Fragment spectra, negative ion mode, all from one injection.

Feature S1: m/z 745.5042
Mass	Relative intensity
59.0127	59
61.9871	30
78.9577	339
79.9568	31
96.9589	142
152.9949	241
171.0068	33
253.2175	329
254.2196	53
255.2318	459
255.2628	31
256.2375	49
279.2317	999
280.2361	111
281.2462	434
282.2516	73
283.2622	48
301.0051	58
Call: PG 16:0_18:2, C40H75O10P, [M-H]-; phosphatidylglycerol (or its isomer BMP) by its class-specific fragments.
Peaks:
- 59.0127 C2H3O2-
- 78.9577 O3P-
- 152.9949 C3H6O5P-
- 255.2318 C16H31O2-
- 279.2317 C18H31O2-
- 281.2462 C18H33O2-
- 283.2622 C18H35O2-

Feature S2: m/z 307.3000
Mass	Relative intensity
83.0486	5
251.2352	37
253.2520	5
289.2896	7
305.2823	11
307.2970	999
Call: The ion is C21H39O-. Confidence 1.00.
Peaks:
- 251.2352 C17H31O-
- 253.2520 C17H33O-
- 307.2970 precursor

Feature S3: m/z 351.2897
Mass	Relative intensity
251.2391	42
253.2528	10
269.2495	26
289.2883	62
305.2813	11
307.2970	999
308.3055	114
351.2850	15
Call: C22H39O3-; most likely C22H40O3 as [M-H]-. No structure assigned. Confidence 0.99.
Possible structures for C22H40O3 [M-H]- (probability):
- 5-hexadecyl-5-hydroxy-3,4-dimethylfuran-2-one, CCCCCCCCCCCCCCCCC1(O)OC(=O)C(C)=C1C: 0.12
- 5-hexyl-4-hydroxy-2-undecyl-2,3-dihydropyran-6-one, CCCCCCCCCCCC1CC(O)=C(CCCCCC)C(=O)O1: 0.08
- not listed: 0.80
Peaks:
- 289.2883 C21H37-
- 307.2970 C21H39O-
- 351.2850 precursor

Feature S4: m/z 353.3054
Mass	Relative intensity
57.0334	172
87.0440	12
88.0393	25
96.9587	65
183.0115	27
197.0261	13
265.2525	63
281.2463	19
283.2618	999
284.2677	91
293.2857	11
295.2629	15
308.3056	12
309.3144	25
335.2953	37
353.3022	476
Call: The ion is C22H41O3-. Likely class: Fatty Acyls. Confidence 0.99.
Peaks:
- 57.0334 C3H5O-
- 265.2525 C18H33O-
- 283.2618 C18H35O2-
- 353.3022 precursor

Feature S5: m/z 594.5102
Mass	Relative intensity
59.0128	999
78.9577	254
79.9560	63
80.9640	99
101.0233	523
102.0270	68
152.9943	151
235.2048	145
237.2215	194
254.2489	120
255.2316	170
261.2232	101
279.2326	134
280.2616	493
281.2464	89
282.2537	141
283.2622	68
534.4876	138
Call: The ion is C36H68NO5-. Confidence 0.95.
Peaks:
- 59.0128 C2H3O2-
- 101.0233 C4H5O3-
- 235.2048 C16H27O-
- 237.2215 C16H29O-
- 255.2316 C16H31O2-
- 280.2616 C18H34NO-
- 281.2464 C18H33O2-
- 283.2622 C18H35O2-

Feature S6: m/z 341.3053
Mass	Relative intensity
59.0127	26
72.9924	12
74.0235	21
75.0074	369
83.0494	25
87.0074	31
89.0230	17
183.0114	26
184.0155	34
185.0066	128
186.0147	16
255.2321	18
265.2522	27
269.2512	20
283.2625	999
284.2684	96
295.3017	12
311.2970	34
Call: The ion is C21H41O3-. Confidence 1.00.
Peaks:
- 75.0074 C2H3O3-
- 283.2625 C18H35O2-

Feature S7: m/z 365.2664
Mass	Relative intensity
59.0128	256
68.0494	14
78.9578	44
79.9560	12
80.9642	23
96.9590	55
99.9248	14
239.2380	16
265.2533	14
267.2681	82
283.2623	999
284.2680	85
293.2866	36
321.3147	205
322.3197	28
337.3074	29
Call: Not annotated.

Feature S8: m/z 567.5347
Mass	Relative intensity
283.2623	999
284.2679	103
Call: The ion is C36H71O4-. Confidence 1.00.
Peaks:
- 283.2623 C18H35O2-

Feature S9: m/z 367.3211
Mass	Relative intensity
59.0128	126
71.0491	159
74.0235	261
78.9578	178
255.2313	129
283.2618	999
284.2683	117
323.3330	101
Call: The ion is C23H43O3-. Confidence 0.99.
Peaks:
- 59.0128 C2H3O2-
- 71.0491 C4H7O-
- 255.2313 C16H31O2-
- 283.2618 C18H35O2-

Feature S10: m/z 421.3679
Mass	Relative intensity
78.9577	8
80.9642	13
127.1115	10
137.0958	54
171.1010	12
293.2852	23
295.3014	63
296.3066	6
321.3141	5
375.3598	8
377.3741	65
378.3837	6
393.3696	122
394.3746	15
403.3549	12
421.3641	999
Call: The ion is C27H49O3-. Confidence 1.00.
Peaks:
- 127.1115 C8H15O-
- 137.0958 C9H13O-
- 171.1010 C9H15O3-
- 321.3141 C22H41O-
- 375.3598 C26H47O-
- 393.3696 C26H49O2-
- 403.3549 C27H47O2-
- 421.3641 precursor

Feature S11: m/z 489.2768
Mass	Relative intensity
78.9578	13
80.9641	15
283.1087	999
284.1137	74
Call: C28H42O5P-; most likely C28H43O5P as [M-H]-. No structure assigned. Likely class: Organic phosphoric acids and derivatives. Confidence 0.92.
Possible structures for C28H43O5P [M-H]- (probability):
- CC(C)(C)c1ccc(OP(=O)(O)Oc2ccc(C(C)(C)C)c(O)c2C(C)(C)C)c(C(C)(C)C)c1 (in silico): 0.06
- CC(C)(C)c1ccc(OP(=O)(O)Oc2ccc(C(C)(C)CO)cc2C(C)(C)C)c(C(C)(C)C)c1 (in silico): 0.04
- CC(C)(C)c1ccc(OP(=O)(O)Oc2cc(O)c(C(C)(C)C)cc2C(C)(C)C)c(C(C)(C)C)c1 (in silico): 0.03
- not listed: 0.87
Peaks:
- 283.1087 C14H20O4P-

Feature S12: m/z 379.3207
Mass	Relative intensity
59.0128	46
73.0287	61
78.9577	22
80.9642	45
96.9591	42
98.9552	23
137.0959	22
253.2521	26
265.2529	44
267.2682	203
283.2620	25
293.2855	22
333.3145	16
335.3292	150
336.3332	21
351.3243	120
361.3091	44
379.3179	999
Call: Tentative composition C24H43O3-. Confidence 0.79.
Peaks:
- 59.0128 C2H3O2-
- 73.0287 C3H5O2-
- 137.0959 C9H13O-
- 253.2521 C17H33O-
- 267.2682 C18H35O-
- 283.2620 C18H35O2-
- 333.3145 C23H41O-
- 335.3292 C23H43O-
- 351.3243 C23H43O2-
- 361.3091 C24H41O2-
- 379.3179 precursor

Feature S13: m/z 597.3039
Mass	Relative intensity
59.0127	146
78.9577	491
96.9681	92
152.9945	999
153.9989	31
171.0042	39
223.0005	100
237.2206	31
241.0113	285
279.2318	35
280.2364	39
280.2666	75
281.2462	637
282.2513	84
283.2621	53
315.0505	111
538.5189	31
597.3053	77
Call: Level 3: LPI 18:1 | C27H51O12P | [M-H]-.
Peaks:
- 59.0127 C2H3O2-
- 78.9577 O3P-
- 96.9681 H2O4P-
- 152.9945 C3H6O5P-
- 223.0005 C6H8O7P-
- 281.2462 C18H33O2-
- 283.2621 C18H35O2-
- 597.3053 precursor

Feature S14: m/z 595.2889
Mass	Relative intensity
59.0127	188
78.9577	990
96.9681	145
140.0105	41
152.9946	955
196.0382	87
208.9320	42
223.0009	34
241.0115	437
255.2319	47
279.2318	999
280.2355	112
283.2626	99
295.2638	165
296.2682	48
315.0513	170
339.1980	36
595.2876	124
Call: [M-H]- of LPI 18:2, C27H49O12P (rule-based lipid annotation).
Peaks:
- 59.0127 C2H3O2-
- 78.9577 O3P-
- 96.9681 H2O4P-
- 152.9946 C3H6O5P-
- 255.2319 C16H31O2-
- 279.2318 C18H31O2-
- 283.2626 C18H35O2-
- 595.2876 precursor

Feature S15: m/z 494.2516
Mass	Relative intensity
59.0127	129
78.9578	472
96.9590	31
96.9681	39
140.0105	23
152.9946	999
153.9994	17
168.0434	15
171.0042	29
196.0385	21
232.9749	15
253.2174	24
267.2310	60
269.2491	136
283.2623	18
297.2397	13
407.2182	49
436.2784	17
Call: [M-H]- of LPS 16:1, C22H42NO9P. Confidence 0.91.
Peaks:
- 59.0127 C2H3O2-
- 78.9578 O3P-
- 152.9946 C3H6O5P-
- 267.2310 C17H31O2-
- 407.2182 C19H36O7P-

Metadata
Source given for the study: Rattus norvegicus
MS platform: Thermo Q Exactive HF-X Orbitrap
Sample: method: negative ion mode, reversed phase HSS T3; material: Rat H9C2 cell line; chromatography: Reversed phase; ACQUITY UPLC HSS T3 (100 x 2.1mm,1.8um)
Project: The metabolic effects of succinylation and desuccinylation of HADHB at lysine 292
